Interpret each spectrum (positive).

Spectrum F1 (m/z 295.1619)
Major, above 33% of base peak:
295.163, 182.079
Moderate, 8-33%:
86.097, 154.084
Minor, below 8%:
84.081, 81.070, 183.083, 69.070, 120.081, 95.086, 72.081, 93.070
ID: Likely formula C13H24N2O4 ([M+Na]+, ion C13H24N2NaO4+). Likely class: Carboxylic acids and derivatives. (p = 0.97). tR 177 s.
Peak formulas, by exact mass: 295.163: precursor | 182.079: C7H13NNaO3+ | 154.084: C6H13NNaO2+ | 95.086: C7H11+ | 93.070: C7H9+ | 86.097: C5H12N+ | 84.081: C5H10N+ | 81.070: C6H9+ | 72.081: C4H10N+ | 69.070: C5H9+

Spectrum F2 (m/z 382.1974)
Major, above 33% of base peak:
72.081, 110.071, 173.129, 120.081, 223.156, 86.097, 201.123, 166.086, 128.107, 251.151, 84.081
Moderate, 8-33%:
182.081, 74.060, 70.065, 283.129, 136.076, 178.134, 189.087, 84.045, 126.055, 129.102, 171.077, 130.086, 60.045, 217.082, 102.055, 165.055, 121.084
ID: Likely formula C18H27N3O6 ([M+H]+, ion C18H28N3O6+). Likely class: Polypeptides. (p = 0.95). tR 88 s.
Peak formulas, by exact mass: 283.129: C13H19N2O5+ (loss of C5H9NO) | 251.151: C14H21NO3+• | 223.156: C13H21NO2+• | 217.082: C8H13N2O5+ | 201.123: C9H17N2O3+ | 189.087: C7H13N2O4+ | 182.081: C9H12NO3+ | 178.134: C10H16N3+ | 173.129: C8H17N2O2+ | 171.077: C7H11N2O3+ | 166.086: C9H12NO2+ | 165.055: C9H9O3+ | 136.076: C8H10NO+ | 128.107: C7H14NO+ | 126.055: C6H8NO2+ | 110.071: C5H8N3+ | 102.055: C4H8NO2+ | 86.097: C5H12N+ | 84.081: C5H10N+ | 84.045: C4H6NO+ | 74.060: C3H8NO+ | 72.081: C4H10N+ | 70.065: C4H8N+ | 60.045: C2H6NO+
Possible structures for C18H27N3O6 [M+H]+ (probability): Val-Thr-Tyr, CC(C)C(N)C(=O)NC(C(=O)NC(Cc1ccc(O)cc1)C(=O)O)C(C)O: 0.52 | Thr-Val-Tyr, CC(C)C(NC(=O)C(N)C(C)O)C(=O)NC(Cc1ccc(O)cc1)C(=O)O: 0.03 | other: 0.45

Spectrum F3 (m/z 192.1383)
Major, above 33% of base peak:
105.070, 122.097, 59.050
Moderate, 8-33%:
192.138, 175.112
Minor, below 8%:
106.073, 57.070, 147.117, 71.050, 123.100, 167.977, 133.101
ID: Likely formula C12H17NO ([M+H]+, ion C12H18NO+). (p = 0.94). tR 209 s.
Peak formulas, by exact mass: 192.138: precursor | 175.112: C12H15O+ (loss of NH3) | 147.117: C11H15+ (loss of CH3NO) | 133.101: C10H13+ (loss of C2H5NO) | 122.097: C8H12N+ (loss of C4H6O) | 105.070: C8H9+ (loss of C4H9NO) | 71.050: C4H7O+ | 59.050: C3H7O+ | 57.070: C4H9+
Possible structures for C12H17NO [M+H]+ (probability): N-Phenethylisobutyramide, CC(C)C(=O)NCCc1ccccc1: 0.24 | C4 0 N-Acyl 2-phenylethylamine, CCCC(=O)NCCc1ccccc1: 0.13 | other: 0.63

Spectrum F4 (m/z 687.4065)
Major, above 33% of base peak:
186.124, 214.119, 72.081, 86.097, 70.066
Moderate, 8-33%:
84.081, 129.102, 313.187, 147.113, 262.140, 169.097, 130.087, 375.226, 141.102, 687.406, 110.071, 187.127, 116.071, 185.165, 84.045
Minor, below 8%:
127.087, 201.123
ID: Likely formula C30H54N8O10 ([M+H]+, ion C30H55N8O10+). Likely class: Peptidomimetics. (p = 0.98). tR 98 s.
Peak formulas, by exact mass: 687.406: precursor | 214.119: C9H16N3O3+ | 201.123: C9H17N2O3+ | 186.124: C8H16N3O2+ | 185.165: C10H21N2O+ | 169.097: C8H13N2O2+ | 147.113: C6H15N2O2+ | 141.102: C7H13N2O+ | 127.087: C6H11N2O+ | 116.071: C5H10NO2+ | 110.071: C5H8N3+ | 86.097: C5H12N+ | 84.081: C5H10N+ | 84.045: C4H6NO+ | 72.081: C4H10N+ | 70.066: C4H8N+

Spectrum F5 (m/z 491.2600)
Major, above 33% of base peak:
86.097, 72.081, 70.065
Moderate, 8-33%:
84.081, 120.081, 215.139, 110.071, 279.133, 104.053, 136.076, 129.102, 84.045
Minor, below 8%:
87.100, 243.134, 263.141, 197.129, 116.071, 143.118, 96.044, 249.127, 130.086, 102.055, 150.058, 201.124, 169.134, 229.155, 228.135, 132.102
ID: The ion is C23H35N6O6+. Another ion of the same compound would help confirm this. (p = 0.91). tR 141 s.
Peak formulas, by exact mass: 279.133: C14H19N2O4+ | 263.141: C14H19N2O3+ | 249.127: C18H17O+ | 243.134: C11H19N2O4+ | 229.155: C11H21N2O3+ | 228.135: C10H18N3O3+ | 215.139: C10H19N2O3+ | 201.124: C9H17N2O3+ | 197.129: C10H17N2O2+ | 169.134: C9H17N2O+ | 143.118: C7H15N2O+ | 136.076: C8H10NO+ | 132.102: C6H14NO2+ | 116.071: C5H10NO2+ | 110.071: C5H8N3+ | 102.055: C4H8NO2+ | 96.044: C5H6NO+ | 86.097: C5H12N+ | 84.081: C5H10N+ | 84.045: C4H6NO+ | 72.081: C4H10N+ | 70.065: C4H8N+

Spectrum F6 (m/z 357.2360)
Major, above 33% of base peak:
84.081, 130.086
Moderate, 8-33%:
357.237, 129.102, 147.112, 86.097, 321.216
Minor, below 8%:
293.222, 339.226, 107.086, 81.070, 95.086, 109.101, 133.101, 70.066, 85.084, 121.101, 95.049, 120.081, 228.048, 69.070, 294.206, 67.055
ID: Likely formula C18H32N2O5 ([M+H]+, ion C18H33N2O5+). (p = 0.95). tR 201 s.
Peak formulas, by exact mass: 357.237: precursor | 339.226: C18H31N2O4+ (loss of H2O) | 294.206: C17H28NO3+ (loss of CH5NO2) | 293.222: C17H29N2O2+ (loss of CH2O2 + H2O) | 147.112: C6H15N2O2+ | 133.101: C10H13+ | 121.101: C9H13+ | 109.101: C8H13+ | 107.086: C8H11+ | 95.086: C7H11+ | 95.049: C6H7O+ | 86.097: C5H12N+ | 84.081: C5H10N+ | 81.070: C6H9+ | 70.066: C4H8N+ | 69.070: C5H9+ | 67.055: C5H7+

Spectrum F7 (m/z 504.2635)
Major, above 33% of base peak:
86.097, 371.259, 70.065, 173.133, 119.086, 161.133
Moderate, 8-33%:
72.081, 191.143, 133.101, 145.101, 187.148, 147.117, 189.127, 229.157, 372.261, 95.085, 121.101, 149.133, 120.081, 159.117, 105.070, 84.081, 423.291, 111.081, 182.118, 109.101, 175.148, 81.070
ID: The ion is C24H42NO8S+. Likely class: Steroids and steroid derivatives. (p = 0.91). tR 214 s.
Peak formulas, by exact mass: 191.143: C13H19O+ | 189.127: C13H17O+ | 187.148: C14H19+ | 182.118: C10H16NO2+ | 175.148: C13H19+ | 173.133: C13H17+ | 161.133: C12H17+ | 159.117: C12H15+ | 149.133: C11H17+ | 147.117: C11H15+ | 145.101: C11H13+ | 133.101: C10H13+ | 121.101: C9H13+ | 119.086: C9H11+ | 111.081: C7H11O+ | 109.101: C8H13+ | 105.070: C8H9+ | 95.085: C7H11+ | 81.070: C6H9+

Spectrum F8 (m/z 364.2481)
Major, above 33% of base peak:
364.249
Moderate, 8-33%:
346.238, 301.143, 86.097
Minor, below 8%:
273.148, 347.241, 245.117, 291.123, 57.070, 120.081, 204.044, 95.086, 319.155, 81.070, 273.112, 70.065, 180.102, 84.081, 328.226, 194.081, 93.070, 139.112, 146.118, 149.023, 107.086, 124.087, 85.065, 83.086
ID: The ion is C21H34NO4+. (p = 0.99). tR 198 s.
Peak formulas, by exact mass: 364.249: precursor | 346.238: C21H32NO3+ (loss of H2O) | 328.226: C21H30NO2+ (loss of 2 H2O) | 194.081: C10H12NO3+ | 180.102: C10H14NO2+ | 149.023: C8H5O3+ | 146.118: C7H16NO2+ | 139.112: C9H15O+ | 107.086: C8H11+ | 95.086: C7H11+ | 93.070: C7H9+ | 86.097: C5H12N+ | 85.065: C5H9O+ | 84.081: C5H10N+ | 83.086: C6H11+ | 81.070: C6H9+ | 70.065: C4H8N+ | 57.070: C4H9+

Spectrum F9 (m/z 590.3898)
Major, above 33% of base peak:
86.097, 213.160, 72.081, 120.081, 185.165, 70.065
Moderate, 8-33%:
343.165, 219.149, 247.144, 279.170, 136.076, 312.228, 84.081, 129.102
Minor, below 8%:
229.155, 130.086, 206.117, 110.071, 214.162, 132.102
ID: Likely formula C31H51N5O6 ([M+H]+, ion C31H52N5O6+). (p = 0.94). tR 200 s.
Peak formulas, by exact mass: 343.165: C19H23N2O4+ | 312.228: C16H30N3O3+ | 279.170: C15H23N2O3+ | 247.144: C14H19N2O2+ | 229.155: C11H21N2O3+ | 219.149: C13H19N2O+ | 213.160: C11H21N2O2+ | 206.117: C12H16NO2+ | 185.165: C10H21N2O+ | 136.076: C8H10NO+ | 132.102: C6H14NO2+ | 110.071: C5H8N3+ | 86.097: C5H12N+ | 84.081: C5H10N+ | 72.081: C4H10N+ | 70.065: C4H8N+

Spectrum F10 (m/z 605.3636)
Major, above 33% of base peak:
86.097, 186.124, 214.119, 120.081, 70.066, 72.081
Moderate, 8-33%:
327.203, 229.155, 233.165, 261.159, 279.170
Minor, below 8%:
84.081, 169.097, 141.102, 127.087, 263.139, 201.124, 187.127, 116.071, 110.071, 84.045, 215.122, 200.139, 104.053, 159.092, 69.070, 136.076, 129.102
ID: Likely formula C30H48N6O7 ([M+H]+, ion C30H49N6O7+). (p = 0.91). tR 189 s.
Peak formulas, by exact mass: 327.203: C15H27N4O4+ | 279.170: C15H23N2O3+ | 263.139: C14H19N2O3+ | 261.159: C15H21N2O2+ | 233.165: C14H21N2O+ | 229.155: C11H21N2O3+ | 214.119: C9H16N3O3+ | 201.124: C9H17N2O3+ | 200.139: C9H18N3O2+ | 186.124: C8H16N3O2+ | 169.097: C8H13N2O2+ | 159.092: C10H11N2+ | 141.102: C7H13N2O+ | 136.076: C8H10NO+ | 127.087: C6H11N2O+ | 116.071: C5H10NO2+ | 110.071: C5H8N3+ | 86.097: C5H12N+ | 84.081: C5H10N+ | 84.045: C4H6NO+ | 72.081: C4H10N+ | 70.066: C4H8N+ | 69.070: C5H9+

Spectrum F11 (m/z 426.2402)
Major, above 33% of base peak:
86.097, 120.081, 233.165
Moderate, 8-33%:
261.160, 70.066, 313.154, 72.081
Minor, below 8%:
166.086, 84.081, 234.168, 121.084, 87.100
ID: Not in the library, but it fragments like H-Leu-Phe-OH (CC(C)CC(N)C(=O)NC(Cc1ccccc1)C(=O)O) offset by +147.0684 = +C9H9NO. Formula C24H31N3O4, [M+H]+. Reads as a phenylalanine residue added. The formula is firmer than the structure. tR 179 s.
Peak formulas, by exact mass: 313.154: C18H21N2O3+ | 233.165: C14H21N2O+ | 166.086: C9H12NO2+ | 86.097: C5H12N+ | 84.081: C5H10N+ | 72.081: C4H10N+ | 70.066: C4H8N+

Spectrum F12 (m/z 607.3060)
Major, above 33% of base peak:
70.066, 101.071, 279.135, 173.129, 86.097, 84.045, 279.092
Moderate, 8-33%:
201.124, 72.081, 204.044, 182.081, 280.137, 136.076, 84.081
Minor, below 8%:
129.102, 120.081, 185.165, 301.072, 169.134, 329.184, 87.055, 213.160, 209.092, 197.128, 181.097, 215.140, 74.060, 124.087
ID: Likely formula C28H42N6O9 ([M+H]+, ion C28H43N6O9+). Likely class: Polypeptides. (p = 0.90). tR 123 s.
Peak formulas, by exact mass: 279.092: C20H11N2+ | 215.140: C10H19N2O3+ | 213.160: C11H21N2O2+ | 209.092: C10H13N2O3+ | 201.124: C9H17N2O3+ | 197.128: C10H17N2O2+ | 185.165: C10H21N2O+ | 182.081: C9H12NO3+ | 181.097: C9H13N2O2+ | 173.129: C8H17N2O2+ | 169.134: C9H17N2O+ | 136.076: C8H10NO+ | 124.087: C6H10N3+ | 101.071: C4H9N2O+ | 87.055: C3H7N2O+ | 86.097: C5H12N+ | 84.081: C5H10N+ | 84.045: C4H6NO+ | 74.060: C3H8NO+ | 72.081: C4H10N+ | 70.066: C4H8N+

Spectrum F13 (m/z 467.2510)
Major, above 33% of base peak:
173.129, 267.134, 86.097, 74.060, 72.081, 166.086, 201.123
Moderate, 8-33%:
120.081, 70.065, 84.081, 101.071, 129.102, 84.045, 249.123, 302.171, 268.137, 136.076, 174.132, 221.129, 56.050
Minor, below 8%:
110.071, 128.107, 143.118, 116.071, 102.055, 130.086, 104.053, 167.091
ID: Likely formula C22H34N4O7 ([M+H]+, ion C22H35N4O7+). Likely class: Polypeptides. (p = 0.93). tR 135 s.
Peak formulas, by exact mass: 302.171: C13H24N3O5+ | 267.134: C13H19N2O4+ | 249.123: C13H17N2O3+ | 221.129: C12H17N2O2+ | 201.123: C9H17N2O3+ | 173.129: C8H17N2O2+ | 166.086: C9H12NO2+ | 143.118: C7H15N2O+ | 136.076: C8H10NO+ | 128.107: C7H14NO+ | 116.071: C5H10NO2+ | 110.071: C5H8N3+ | 102.055: C4H8NO2+ | 101.071: C4H9N2O+ | 86.097: C5H12N+ | 84.081: C5H10N+ | 84.045: C4H6NO+ | 74.060: C3H8NO+ | 72.081: C4H10N+ | 70.065: C4H8N+ | 56.050: C3H6N+

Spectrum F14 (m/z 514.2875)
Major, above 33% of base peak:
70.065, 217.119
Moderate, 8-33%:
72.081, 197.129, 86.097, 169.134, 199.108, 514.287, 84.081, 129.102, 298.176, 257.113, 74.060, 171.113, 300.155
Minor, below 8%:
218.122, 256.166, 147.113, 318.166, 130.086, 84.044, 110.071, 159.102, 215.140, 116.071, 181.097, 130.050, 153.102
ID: Likely formula C23H39N5O8 ([M+H]+, ion C23H40N5O8+). Likely class: Peptidomimetics. (p = 0.97). tR 88 s.
Peak formulas, by exact mass: 514.287: precursor | 318.166: C13H24N3O6+ | 300.155: C13H22N3O5+ | 298.176: C14H24N3O4+ | 257.113: C11H17N2O5+ | 256.166: C12H22N3O3+ | 217.119: C9H17N2O4+ | 215.140: C10H19N2O3+ | 199.108: C9H15N2O3+ | 197.129: C10H17N2O2+ | 181.097: C9H13N2O2+ | 171.113: C8H15N2O2+ | 169.134: C9H17N2O+ | 159.102: C8H15O3+ | 153.102: C8H13N2O+ | 147.113: C6H15N2O2+ | 130.050: C5H8NO3+ | 116.071: C5H10NO2+ | 110.071: C5H8N3+ | 86.097: C5H12N+ | 84.081: C5H10N+ | 84.044: C4H6NO+ | 74.060: C3H8NO+ | 72.081: C4H10N+ | 70.065: C4H8N+
Possible structures for C23H39N5O8 [M+H]+ (probability): CC(C)C(N)C(=O)N1CCCC1C(=O)NC(C(=O)N1CCCC1C(=O)NC(C(=O)O)C(C)O)C(C)O (in silico): 0.19 | other: 0.81

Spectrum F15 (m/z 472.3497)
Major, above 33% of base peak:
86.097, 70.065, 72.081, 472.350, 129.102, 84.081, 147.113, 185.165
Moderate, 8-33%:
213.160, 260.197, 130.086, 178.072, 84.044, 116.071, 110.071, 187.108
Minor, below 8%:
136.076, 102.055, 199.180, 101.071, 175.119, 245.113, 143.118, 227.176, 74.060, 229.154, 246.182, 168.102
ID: Likely formula C23H45N5O5 ([M+H]+, ion C23H46N5O5+). Likely class: Polypeptides. (p = 0.91). tR 93 s.
Peak formulas, by exact mass: 472.350: precursor | 260.197: C12H26N3O3+ | 246.182: C11H24N3O3+ | 245.113: C10H17N2O5+ | 229.154: C11H21N2O3+ | 227.176: C12H23N2O2+ | 213.160: C11H21N2O2+ | 199.180: C11H23N2O+ | 187.108: C8H15N2O3+ | 185.165: C10H21N2O+ | 178.072: C7H8N5O+ | 175.119: C6H15N4O2+ | 168.102: C9H14NO2+ | 147.113: C6H15N2O2+ | 143.118: C7H15N2O+ | 136.076: C8H10NO+ | 116.071: C5H10NO2+ | 110.071: C5H8N3+ | 102.055: C4H8NO2+ | 101.071: C4H9N2O+ | 86.097: C5H12N+ | 84.081: C5H10N+ | 84.044: C4H6NO+ | 74.060: C3H8NO+ | 72.081: C4H10N+ | 70.065: C4H8N+

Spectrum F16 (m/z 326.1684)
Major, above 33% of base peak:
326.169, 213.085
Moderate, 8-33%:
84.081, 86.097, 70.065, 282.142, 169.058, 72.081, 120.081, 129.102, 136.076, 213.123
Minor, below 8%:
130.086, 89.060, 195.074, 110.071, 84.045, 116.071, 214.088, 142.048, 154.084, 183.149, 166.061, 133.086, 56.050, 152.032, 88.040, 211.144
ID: Likely formula C13H25N3O5 ([M+Na]+, ion C13H25N3NaO5+). (p = 0.94). tR 71 s.
Peak formulas, by exact mass: 326.169: precursor | 282.142: C11H21N3NaO4+ (loss of C2H4O) | 213.123: C10H17N2O3+ | 213.085: C7H14N2NaO4+ | 211.144: C11H19N2O2+ | 195.074: C7H12N2NaO3+ | 183.149: C10H19N2O+ | 169.058: C5H10N2NaO3+ | 166.061: C7H8N3O2+ | 154.084: C6H13NNaO2+ | 152.032: C5H7NNaO3+ | 142.048: C4H9NNaO3+ | 136.076: C8H10NO+ | 133.086: C6H13O3+ | 116.071: C5H10NO2+ | 110.071: C5H8N3+ | 89.060: C4H9O2+ | 88.040: C3H6NO2+ | 86.097: C5H12N+ | 84.081: C5H10N+ | 84.045: C4H6NO+ | 72.081: C4H10N+ | 70.065: C4H8N+ | 56.050: C3H6N+

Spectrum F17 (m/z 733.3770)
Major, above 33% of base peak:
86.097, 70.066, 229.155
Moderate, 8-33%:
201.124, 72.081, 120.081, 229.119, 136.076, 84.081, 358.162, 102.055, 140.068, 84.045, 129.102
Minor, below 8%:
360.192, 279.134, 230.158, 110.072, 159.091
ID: The ion is C35H53N6O11+. Likely class: Polypeptides. (p = 0.98). tR 195 s.
Peak formulas, by exact mass: 360.192: C19H26N3O4+ | 358.162: C15H24N3O7+ | 229.155: C11H21N2O3+ | 201.124: C9H17N2O3+ | 159.091: C10H11N2+ | 136.076: C8H10NO+ | 110.072: C5H8N3+ | 102.055: C4H8NO2+ | 86.097: C5H12N+ | 84.081: C5H10N+ | 84.045: C4H6NO+ | 72.081: C4H10N+ | 70.066: C4H8N+

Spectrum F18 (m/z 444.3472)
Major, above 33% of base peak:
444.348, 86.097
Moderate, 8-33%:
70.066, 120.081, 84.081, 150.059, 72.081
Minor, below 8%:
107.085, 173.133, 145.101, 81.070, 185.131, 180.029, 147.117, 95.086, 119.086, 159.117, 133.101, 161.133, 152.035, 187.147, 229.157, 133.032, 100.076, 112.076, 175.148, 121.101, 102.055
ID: Tentative composition C28H46NO3+. (p = 0.72). tR 199 s.
Peak formulas, by exact mass: 444.348: precursor | 187.147: C14H19+ | 175.148: C13H19+ | 173.133: C13H17+ | 161.133: C12H17+ | 159.117: C12H15+ | 152.035: C7H6NO3+ | 147.117: C11H15+ | 145.101: C11H13+ | 133.101: C10H13+ | 121.101: C9H13+ | 119.086: C9H11+ | 112.076: C6H10NO+ | 107.085: C8H11+ | 102.055: C4H8NO2+ | 100.076: C5H10NO+ | 95.086: C7H11+ | 86.097: C5H12N+ | 84.081: C5H10N+ | 81.070: C6H9+ | 72.081: C4H10N+ | 70.066: C4H8N+

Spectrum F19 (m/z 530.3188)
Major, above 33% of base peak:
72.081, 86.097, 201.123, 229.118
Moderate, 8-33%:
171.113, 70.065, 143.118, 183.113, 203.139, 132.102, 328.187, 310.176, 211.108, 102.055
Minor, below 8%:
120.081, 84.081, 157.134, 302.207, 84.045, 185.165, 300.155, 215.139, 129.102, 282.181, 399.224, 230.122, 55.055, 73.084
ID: Likely formula C24H43N5O8 ([M+H]+, ion C24H44N5O8+). Likely class: Carboxylic acids and derivatives. (p = 0.95). tR 144 s.
Peak formulas, by exact mass: 399.224: C18H31N4O6+ | 328.187: C15H26N3O5+ | 310.176: C15H24N3O4+ | 302.207: C14H28N3O4+ | 300.155: C13H22N3O5+ | 282.181: C14H24N3O3+ | 229.118: C10H17N2O4+ | 215.139: C10H19N2O3+ | 211.108: C10H15N2O3+ | 203.139: C9H19N2O3+ | 201.123: C9H17N2O3+ | 185.165: C10H21N2O+ | 183.113: C9H15N2O2+ | 171.113: C8H15N2O2+ | 157.134: C8H17N2O+ | 143.118: C7H15N2O+ | 132.102: C6H14NO2+ | 102.055: C4H8NO2+ | 86.097: C5H12N+ | 84.081: C5H10N+ | 84.045: C4H6NO+ | 72.081: C4H10N+ | 70.065: C4H8N+ | 55.055: C4H7+

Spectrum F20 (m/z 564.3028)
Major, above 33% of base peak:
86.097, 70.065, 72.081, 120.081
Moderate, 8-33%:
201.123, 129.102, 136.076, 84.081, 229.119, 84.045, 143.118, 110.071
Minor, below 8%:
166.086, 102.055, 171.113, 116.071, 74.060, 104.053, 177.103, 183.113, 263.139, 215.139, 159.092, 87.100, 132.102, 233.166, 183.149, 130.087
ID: The ion is C27H42N5O8+. (p = 0.97). tR 166 s.
Peak formulas, by exact mass: 263.139: C14H19N2O3+ | 233.166: C14H21N2O+ | 229.119: C10H17N2O4+ | 215.139: C10H19N2O3+ | 201.123: C9H17N2O3+ | 183.149: C10H19N2O+ | 183.113: C9H15N2O2+ | 177.103: C10H13N2O+ | 171.113: C8H15N2O2+ | 166.086: C9H12NO2+ | 159.092: C10H11N2+ | 143.118: C7H15N2O+ | 136.076: C8H10NO+ | 132.102: C6H14NO2+ | 116.071: C5H10NO2+ | 110.071: C5H8N3+ | 102.055: C4H8NO2+ | 86.097: C5H12N+ | 84.081: C5H10N+ | 84.045: C4H6NO+ | 74.060: C3H8NO+ | 72.081: C4H10N+ | 70.065: C4H8N+

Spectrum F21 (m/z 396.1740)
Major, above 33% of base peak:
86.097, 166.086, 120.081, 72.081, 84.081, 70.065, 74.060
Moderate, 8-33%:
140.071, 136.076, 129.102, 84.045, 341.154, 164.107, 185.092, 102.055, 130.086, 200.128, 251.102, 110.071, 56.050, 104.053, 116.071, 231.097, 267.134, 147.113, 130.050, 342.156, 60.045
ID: Likely formula C18H25N3O7 ([M+H]+, ion C18H26N3O7+). (p = 0.96). tR 97 s.
Peak formulas, by exact mass: 267.134: C13H19N2O4+ | 251.102: C12H15N2O4+ | 231.097: C9H15N2O5+ | 200.128: C10H18NO3+ | 185.092: C8H13N2O3+ | 166.086: C9H12NO2+ | 164.107: C10H14NO+ | 147.113: C6H15N2O2+ | 140.071: C7H10NO2+ | 136.076: C8H10NO+ | 130.050: C5H8NO3+ | 116.071: C5H10NO2+ | 110.071: C5H8N3+ | 102.055: C4H8NO2+ | 86.097: C5H12N+ | 84.081: C5H10N+ | 84.045: C4H6NO+ | 74.060: C3H8NO+ | 72.081: C4H10N+ | 70.065: C4H8N+ | 60.045: C2H6NO+ | 56.050: C3H6N+
Possible structures for C18H25N3O7 [M+H]+ (probability): Glu-Thr-Phe, CC(O)C(NC(=O)C(N)CCC(=O)O)C(=O)NC(Cc1ccccc1)C(=O)O: 0.48 | Thr-Glu-Phe, CC(O)C(N)C(=O)NC(CCC(=O)O)C(=O)NC(Cc1ccccc1)C(=O)O: 0.04 | other: 0.48

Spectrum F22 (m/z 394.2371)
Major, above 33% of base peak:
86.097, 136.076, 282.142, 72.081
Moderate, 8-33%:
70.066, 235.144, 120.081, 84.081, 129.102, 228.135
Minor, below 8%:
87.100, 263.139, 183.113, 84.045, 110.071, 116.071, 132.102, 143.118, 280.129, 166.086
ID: The ion is C17H36N3O5S+. Another ion of the same compound would help confirm this. (p = 0.92). tR 139 s.
Peak formulas, by exact mass: 228.135: C10H18N3O3+ | 183.113: C9H15N2O2+ | 166.086: C9H12NO2+ | 143.118: C7H15N2O+ | 136.076: C8H10NO+ | 132.102: C6H14NO2+ | 116.071: C5H10NO2+ | 110.071: C5H8N3+ | 86.097: C5H12N+ | 84.081: C5H10N+ | 84.045: C4H6NO+ | 72.081: C4H10N+ | 70.066: C4H8N+

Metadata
Organism or sample type: Mus musculus
Instrument: Q Exactive
Strain: C57BL/6N
Material: feces
Method: C18 UHPLC, Q Exactive, positive mode
Title: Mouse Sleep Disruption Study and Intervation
